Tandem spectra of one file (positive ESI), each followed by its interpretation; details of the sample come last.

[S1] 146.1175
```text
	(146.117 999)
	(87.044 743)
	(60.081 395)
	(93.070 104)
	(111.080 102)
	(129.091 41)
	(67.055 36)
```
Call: Composition C7H16NO2+; not identified further. Confidence 1.00. Observed at 0.3 min.
Assigned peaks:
  67.055 C5H7+
  87.044 C4H7O2+
  93.070 C7H9+
  111.080 C7H11O+
  129.091 C7H13O2+
  146.117 precursor

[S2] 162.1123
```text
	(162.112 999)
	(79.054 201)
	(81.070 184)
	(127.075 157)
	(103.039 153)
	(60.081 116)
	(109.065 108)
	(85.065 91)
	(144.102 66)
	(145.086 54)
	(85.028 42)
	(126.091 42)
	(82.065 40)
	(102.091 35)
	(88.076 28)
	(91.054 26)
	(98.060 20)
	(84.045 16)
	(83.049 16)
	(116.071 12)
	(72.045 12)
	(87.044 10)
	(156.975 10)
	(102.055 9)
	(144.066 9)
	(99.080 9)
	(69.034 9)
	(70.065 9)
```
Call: Composition C7H16NO3+; not identified further. Confidence 0.99. Observed at 0.3 min.
Assigned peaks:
  60.081 C3H10N+
  69.034 C4H5O+
  70.065 C4H8N+
  72.045 C3H6NO+
  79.054 C6H7+
  81.070 C6H9+
  82.065 C5H8N+
  83.049 C5H7O+
  84.045 C4H6NO+
  85.028 C4H5O2+
  85.065 C5H9O+
  87.044 C4H7O2+
  88.076 C4H10NO+
  91.054 C7H7+
  98.060 C5H8NO+
  99.080 C6H11O+
  102.055 C4H8NO2+
  102.091 C5H12NO+
  103.039 C4H7O3+
  109.065 C7H9O+
  116.071 C5H10NO2+
  126.091 C7H12NO+
  127.075 C7H11O2+
  144.102 C7H14NO2+
  145.086 C7H13O3+
  162.112 precursor

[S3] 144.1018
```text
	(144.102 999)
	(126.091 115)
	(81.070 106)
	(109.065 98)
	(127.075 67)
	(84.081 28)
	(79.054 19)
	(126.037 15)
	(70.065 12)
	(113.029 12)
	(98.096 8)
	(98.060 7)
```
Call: Composition C7H14NO2+; not identified further. Confidence 0.97. Observed at 0.3 min.
Assigned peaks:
  70.065 C4H8N+
  79.054 C6H7+
  81.070 C6H9+
  84.081 C5H10N+
  98.060 C5H8NO+
  98.096 C6H12N+
  109.065 C7H9O+
  126.091 C7H12NO+
  127.075 C7H11O2+
  144.102 precursor

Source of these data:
Source given for the study: environmental samples
Acquired on: Q Exactive
Sample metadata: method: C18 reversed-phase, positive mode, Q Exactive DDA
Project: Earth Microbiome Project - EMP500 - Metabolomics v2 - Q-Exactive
